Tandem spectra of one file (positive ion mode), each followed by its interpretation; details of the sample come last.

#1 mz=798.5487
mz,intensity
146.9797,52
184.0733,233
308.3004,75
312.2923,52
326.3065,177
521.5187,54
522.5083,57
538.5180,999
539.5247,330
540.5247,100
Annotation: Assigned ions: 538.5180 C34H68NO3+, 184.0733 C5H15NO4P+. Likely formula C40H80NO12P ([M+H]+, ion C40H81NO12P+). Class: Sphingolipids. Confidence 0.90. Elutes at 5.1 min.

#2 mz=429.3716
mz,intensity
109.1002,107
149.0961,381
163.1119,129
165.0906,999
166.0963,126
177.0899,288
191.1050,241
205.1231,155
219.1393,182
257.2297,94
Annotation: Fragments: 191.1050 C12H15O2+, 177.0899 C11H13O2+, 165.0906 C10H13O2+, 163.1119 C11H15O+, 149.0961 C10H13O+, 109.1002 C8H13+. The ion is C29H49O2+. Confidence 0.97. Elutes at 6.2 min.

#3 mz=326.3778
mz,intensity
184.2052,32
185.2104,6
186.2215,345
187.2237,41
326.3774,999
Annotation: Fragments: 186.2215 C12H28N+, 184.2052 C12H26N+. Didecyl-dimethylammonium, CCCCCCCCCC[N+](C)(C)CCCCCCCCCC or a close isomer (C22H48N, [M]+). Class: Organonitrogen compounds. Confidence 0.95. Elutes at 4.6 min.
Candidates for C22H48N [M]+, with the chance of each: Didecyl-dimethylammonium, CCCCCCCCCC[N+](C)(C)CCCCCCCCCC 0.48; none of these 0.52

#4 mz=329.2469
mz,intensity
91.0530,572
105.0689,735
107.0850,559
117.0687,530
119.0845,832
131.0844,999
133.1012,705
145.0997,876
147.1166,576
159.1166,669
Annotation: Main product ions: 145.0997 C11H13+, 131.0844 C10H11+. The ion is C22H33O2+. Confidence 1.00. Elutes at 5.4 min.

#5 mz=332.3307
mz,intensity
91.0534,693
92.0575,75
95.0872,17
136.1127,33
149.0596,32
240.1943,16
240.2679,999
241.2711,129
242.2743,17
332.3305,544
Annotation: Peaks explained: 240.2679 C16H34N+, 91.0534 C7H7+. The ion is C23H42N+. Class: Benzene and substituted derivatives. Confidence 1.00. Elutes at 4.2 min.

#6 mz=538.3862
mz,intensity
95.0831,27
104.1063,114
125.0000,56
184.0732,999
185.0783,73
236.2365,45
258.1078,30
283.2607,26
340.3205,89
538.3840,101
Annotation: Peaks explained: 340.3205 C21H42NO2+, 184.0732 C5H15NO4P+, 125.0000 C2H6O4P+, 104.1063 C5H14NO+. lysophosphatidylcholine; LPC 19:0; C27H56NO7P; [M+H]+. Elutes at 4.6 min.

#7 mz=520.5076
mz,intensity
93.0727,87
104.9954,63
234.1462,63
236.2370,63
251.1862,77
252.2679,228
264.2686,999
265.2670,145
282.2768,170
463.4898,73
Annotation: Fragments: 282.2768 C18H36NO+, 252.2679 C17H34N+. Level 3: Cer 18:1;O2/16:0 | C34H67NO3 | [M+H-H2O]+. Elutes at 7.6 min.

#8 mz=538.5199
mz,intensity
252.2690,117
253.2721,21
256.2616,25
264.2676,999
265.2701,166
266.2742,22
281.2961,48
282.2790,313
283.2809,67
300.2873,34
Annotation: Peaks explained: 282.2790 C18H36NO+, 264.2676 C18H34N+. Level 3: Cer 18:1;O2/16:0 | C34H67NO3 | [M+H]+. Elutes at 7.5 min.

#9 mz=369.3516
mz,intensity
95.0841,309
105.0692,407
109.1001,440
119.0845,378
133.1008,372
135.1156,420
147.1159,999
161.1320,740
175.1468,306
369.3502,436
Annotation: Assigned ions: 161.1320 C12H17+, 147.1159 C11H15+, 109.1001 C8H13+. The ion is C27H45+. Class: Steroids and steroid derivatives. Confidence 1.00. Elutes at 6.6 min.

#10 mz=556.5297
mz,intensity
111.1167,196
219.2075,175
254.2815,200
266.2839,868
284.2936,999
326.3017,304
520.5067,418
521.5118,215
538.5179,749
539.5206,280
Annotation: Fragments: 538.5179 C34H68NO3+, 520.5067 C34H66NO2+, 284.2936 C18H38NO+, 266.2839 C18H36N+. Likely formula C34H69NO4 ([M+H]+, ion C34H70NO4+). Class: Sphingolipids. Confidence 0.96. Elutes at 6.3 min.

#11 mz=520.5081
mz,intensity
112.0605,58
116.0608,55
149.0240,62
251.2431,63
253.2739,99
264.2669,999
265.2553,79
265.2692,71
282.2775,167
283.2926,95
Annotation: Fragment formulas: 282.2775 C18H36NO+, 264.2669 C18H34N+. Lipid: Cer 18:1;O2/16:0 (C34H67NO3, [M+H-H2O]+). Double-bond positions are not determined. Elutes at 7.5 min.

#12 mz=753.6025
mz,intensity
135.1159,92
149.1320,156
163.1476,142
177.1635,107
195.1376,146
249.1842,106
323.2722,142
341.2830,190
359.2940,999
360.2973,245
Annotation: Assigned ions: 359.2940 C24H39O2+, 341.2830 C24H37O+. The ion is C48H81O6+. Class: Steroids and steroid derivatives. Confidence 1.00. Elutes at 4.2 min.

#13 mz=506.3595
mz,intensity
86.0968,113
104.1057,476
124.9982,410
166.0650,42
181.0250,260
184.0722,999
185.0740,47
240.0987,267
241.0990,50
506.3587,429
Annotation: Fragments: 184.0722 C5H15NO4P+, 104.1057 C5H14NO+. Lipid LPC O-18:2 (C26H52NO6P, [M+H]+); chains and positions are not fixed. Confidence 0.93. Elutes at 4.0 min.

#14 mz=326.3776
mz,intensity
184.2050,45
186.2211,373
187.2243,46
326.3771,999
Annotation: Assigned ions: 186.2211 C12H28N+, 184.2050 C12H26N+. Didecyl-dimethylammonium, CCCCCCCCCC[N+](C)(C)CCCCCCCCCC or a close isomer (C22H48N, [M]+). Class: Organonitrogen compounds. Confidence 0.95. Elutes at 4.5 min.
Candidates for C22H48N [M]+, with the chance of each: Didecyl-dimethylammonium, CCCCCCCCCC[N+](C)(C)CCCCCCCCCC 0.48; none of these 0.52

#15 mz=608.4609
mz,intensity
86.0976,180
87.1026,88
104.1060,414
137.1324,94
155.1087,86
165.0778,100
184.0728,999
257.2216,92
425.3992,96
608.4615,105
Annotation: Fragments: 184.0728 C5H15NO4P+, 104.1060 C5H14NO+. lysophosphatidylcholine; LPC 24:0; C32H66NO7P; [M+H]+. The spectrum gives chain length, not branching or attachment site. Elutes at 6.0 min.

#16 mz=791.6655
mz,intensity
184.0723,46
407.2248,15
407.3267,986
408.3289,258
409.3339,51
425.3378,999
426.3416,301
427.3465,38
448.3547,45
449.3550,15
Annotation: The ion is C54H88NaO2+. Class: Steroids and steroid derivatives. Confidence 0.97. Elutes at 3.9 min.

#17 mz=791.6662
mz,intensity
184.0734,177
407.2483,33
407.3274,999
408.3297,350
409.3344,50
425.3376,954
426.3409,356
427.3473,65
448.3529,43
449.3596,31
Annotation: The ion is C54H88NaO2+. Class: Steroids and steroid derivatives. Confidence 0.97. Elutes at 4.5 min.

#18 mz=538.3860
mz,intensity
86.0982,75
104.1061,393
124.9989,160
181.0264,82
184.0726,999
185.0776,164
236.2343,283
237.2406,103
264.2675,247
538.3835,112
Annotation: Main product ions: 184.0726 C5H15NO4P+, 104.1061 C5H14NO+. [M+H]+ of LPC 19:0, C27H56NO7P (rule-based lipid annotation). Branching and the place of the chain on the backbone are not determined. Elutes at 4.8 min.

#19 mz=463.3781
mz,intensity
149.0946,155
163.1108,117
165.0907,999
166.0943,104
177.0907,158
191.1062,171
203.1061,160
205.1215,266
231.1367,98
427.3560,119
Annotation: Fragment formulas: 205.1215 C13H17O2+, 203.1061 C13H15O2+, 191.1062 C12H15O2+, 165.0907 C10H13O2+. Likely formula C29H50O4 ([M+H]+, ion C29H51O4+). Class: Prenol lipids. Confidence 0.97. Elutes at 5.8 min.
Candidates for C29H50O4 [M+H]+, with the chance of each: Cc1c(C)c2c(c(C)c1O)CCC(C)(CCCC(C)CCCC(C)(O)CCCC(C)(C)O)O2 0.22; Cc1c(C)c2c(c(C)c1O)CCC(C)(CCCC(C)CC(O)CC(C)CCCC(C)(C)O)O2 0.05; CC1=C(C)C(=O)C(CCC(C)(O)CCCC(C)CCCC(C)CCCC(C)CO)=C(C)C1=O 0.04; none of these 0.69

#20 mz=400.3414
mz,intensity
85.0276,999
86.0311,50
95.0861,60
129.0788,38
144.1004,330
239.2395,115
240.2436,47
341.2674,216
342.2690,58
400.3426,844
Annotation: Peaks explained: 341.2674 C20H37O4+, 144.1004 C7H14NO2+, 95.0861 C7H11+, 85.0276 C4H5O2+. Lipid: CAR 16:0 (C23H45NO4, [M+H]+). Elutes at 4.0 min.

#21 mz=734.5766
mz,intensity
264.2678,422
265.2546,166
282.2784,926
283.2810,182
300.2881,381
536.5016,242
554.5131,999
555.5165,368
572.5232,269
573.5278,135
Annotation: Fragments: 554.5131 C34H68NO4+, 300.2881 C18H38NO2+, 282.2784 C18H36NO+, 264.2678 C18H34N+. Likely formula C40H79NO10 ([M+H]+, ion C40H80NO10+). Class: Sphingolipids. Confidence 0.98. Elutes at 7.1 min.

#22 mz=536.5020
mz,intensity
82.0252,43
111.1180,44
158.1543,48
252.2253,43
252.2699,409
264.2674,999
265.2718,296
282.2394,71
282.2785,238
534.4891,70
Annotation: Main product ions: 282.2785 C18H36NO+, 264.2674 C18H34N+. Head-group and chain ions give ceramide: Cer 18:1;O2/16:1, C34H65NO3, [M+H]+. Elutes at 6.7 min.

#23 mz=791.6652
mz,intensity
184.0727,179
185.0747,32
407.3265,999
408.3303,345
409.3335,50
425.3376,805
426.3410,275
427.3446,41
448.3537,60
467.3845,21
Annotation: Main product ions: 425.3376 C27H46NaO2+, 407.3265 C27H44NaO+. The ion is C54H88NaO2+. Class: Steroids and steroid derivatives. Confidence 0.97. Elutes at 4.5 min.

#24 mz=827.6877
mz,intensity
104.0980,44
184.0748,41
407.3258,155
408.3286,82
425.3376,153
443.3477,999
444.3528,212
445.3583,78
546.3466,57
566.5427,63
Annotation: No annotation. Elutes at 4.3 min.

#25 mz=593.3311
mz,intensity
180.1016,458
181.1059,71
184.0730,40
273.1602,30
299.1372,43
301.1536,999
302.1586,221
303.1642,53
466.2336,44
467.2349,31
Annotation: Assigned ions: 301.1536 C17H21N2O3+, 299.1372 C17H19N2O3+, 180.1016 C10H14NO2+. Likely formula C33H44N4O6 ([M+H]+, ion C33H45N4O6+). Class: Tetrapyrroles and derivatives. Confidence 0.98. Elutes at 4.1 min.
Candidates for C33H44N4O6 [M+H]+, with the chance of each: Urobilinogen, CCC1=C(C)C(Cc2[nH]c(Cc3[nH]c(CC4NC(=O)C(C)=C4CC)c(C)c3CCC(=O)O)c(CCC(=O)O)c2C)NC1=O 0.45; none of these 0.55

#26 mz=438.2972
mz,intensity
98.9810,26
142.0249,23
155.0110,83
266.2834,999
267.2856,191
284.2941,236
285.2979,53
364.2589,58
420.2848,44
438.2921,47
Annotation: Fragment formulas: 420.2848 C21H43NO5P+, 364.2589 C18H39NO4P+, 284.2941 C18H38NO+, 266.2834 C18H36N+. Likely formula C21H44NO6P ([M+H]+, ion C21H45NO6P+). Class: Glycerophospholipids. Confidence 0.98. Elutes at 3.7 min.

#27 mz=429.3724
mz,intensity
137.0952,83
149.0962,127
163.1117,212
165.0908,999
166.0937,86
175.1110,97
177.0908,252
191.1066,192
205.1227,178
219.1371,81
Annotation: Peaks explained: 191.1066 C12H15O2+, 177.0908 C11H13O2+, 165.0908 C10H13O2+, 163.1117 C11H15O+. The ion is C29H49O2+. Class: Prenol lipids. Confidence 0.98. Elutes at 6.4 min.
Candidates for C29H48O2 [M+H]+, with the chance of each: Cc1c(C)c2c(c(C)c1O)CCC(C)(C=CCC(C)CCCC(C)CCCC(C)C)O2 0.26; none of these 0.74

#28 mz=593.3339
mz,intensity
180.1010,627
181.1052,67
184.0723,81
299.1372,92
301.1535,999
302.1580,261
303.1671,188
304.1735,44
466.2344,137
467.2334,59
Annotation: Main product ions: 466.2344 C31H32NO3+, 304.1735 C14H26NO6+, 301.1535 C17H21N2O3+, 299.1372 C17H19N2O3+, 180.1010 C10H14NO2+. Likely formula C33H44N4O6 ([M+H]+, ion C33H45N4O6+). Class: Tetrapyrroles and derivatives. Confidence 0.94. Elutes at 4.1 min.
Candidates for C33H44N4O6 [M+H]+, with the chance of each: Urobilinogen, CCC1=C(C)C(Cc2[nH]c(Cc3[nH]c(CC4NC(=O)C(C)=C4CC)c(C)c3CCC(=O)O)c(CCC(=O)O)c2C)NC1=O 0.45; none of these 0.55

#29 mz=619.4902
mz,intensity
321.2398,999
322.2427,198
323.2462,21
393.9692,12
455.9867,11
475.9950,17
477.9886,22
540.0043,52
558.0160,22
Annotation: The ion is C36H68NaO6+. Confidence 0.90. Elutes at 4.7 min.

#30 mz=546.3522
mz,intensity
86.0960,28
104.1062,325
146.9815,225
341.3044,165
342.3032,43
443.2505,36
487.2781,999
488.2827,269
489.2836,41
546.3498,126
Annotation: Main product ions: 487.2781 C23H45NaO7P+, 104.1062 C5H14NO+. [M+Na]+ of LPC 18:0, C26H54NO7P; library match, given at the level the spectrum supports. (lysophosphatidylcholine). Elutes at 4.3 min.

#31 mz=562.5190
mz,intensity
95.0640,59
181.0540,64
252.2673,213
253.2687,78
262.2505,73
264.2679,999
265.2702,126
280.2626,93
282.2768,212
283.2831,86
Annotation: Fragment formulas: 282.2768 C18H36NO+, 264.2679 C18H34N+, 252.2673 C17H34N+. Lipid: Cer 18:1;O2/18:2 (C36H67NO3, [M+H]+). Elutes at 6.3 min.

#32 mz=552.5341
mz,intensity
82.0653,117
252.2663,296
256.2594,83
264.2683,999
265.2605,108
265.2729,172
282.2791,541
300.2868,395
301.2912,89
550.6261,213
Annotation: Fragments: 264.2683 C18H34N+, 82.0653 C5H8N+. Head-group and chain ions give ceramide: Cer 18:1;O2/17:0, C35H69NO3, [M+H]+. Double-bond positions are not determined. Elutes at 6.6 min.

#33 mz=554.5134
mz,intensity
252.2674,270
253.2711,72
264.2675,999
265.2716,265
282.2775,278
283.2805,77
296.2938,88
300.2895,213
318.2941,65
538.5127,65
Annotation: Main product ions: 282.2775 C18H36NO+, 264.2675 C18H34N+, 252.2674 C17H34N+. Likely formula C34H67NO4 ([M+H]+, ion C34H68NO4+). Confidence 0.94. Elutes at 6.8 min.

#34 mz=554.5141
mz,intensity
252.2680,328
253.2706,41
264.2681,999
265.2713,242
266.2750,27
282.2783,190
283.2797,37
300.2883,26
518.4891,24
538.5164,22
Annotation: Fragments: 282.2783 C18H36NO+, 264.2681 C18H34N+, 252.2680 C17H34N+. Likely formula C34H67NO4 ([M+H]+, ion C34H68NO4+). Class: Sphingolipids. Confidence 1.00. Elutes at 6.7 min.

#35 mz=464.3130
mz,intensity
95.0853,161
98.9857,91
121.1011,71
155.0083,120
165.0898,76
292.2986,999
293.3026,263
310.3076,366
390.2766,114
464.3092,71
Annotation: Fragments: 390.2766 C20H41NO4P+, 292.2986 C20H38N+, 165.0898 C10H13O2+, 95.0853 C7H11+. Likely formula C23H46NO6P ([M+H]+, ion C23H47NO6P+). Class: Glycerophospholipids. Confidence 0.92. Elutes at 3.9 min.
Candidates for C23H46NO6P [M+H]+, with the chance of each: CCCCCC=CCC=CCCCCCCCCNCCOP(=O)(O)OCC(O)CO (in silico) 0.14; none of these 0.86

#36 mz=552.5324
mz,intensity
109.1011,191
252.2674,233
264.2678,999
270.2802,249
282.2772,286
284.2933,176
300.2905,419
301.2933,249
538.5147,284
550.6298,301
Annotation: Main product ions: 284.2933 C18H38NO+, 282.2772 C18H36NO+, 264.2678 C18H34N+, 252.2674 C17H34N+, 109.1011 C8H13+. Head-group and chain ions give ceramide: Cer 18:1;O2/17:0, C35H69NO3, [M+H]+. Elutes at 6.5 min.

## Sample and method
Species: Mus musculus
Instrument: impact
Genotype: ApoE knockout
Material: feces
Study: ApoE-Knockout Mice Hypoxia Antibiotics
MassIVE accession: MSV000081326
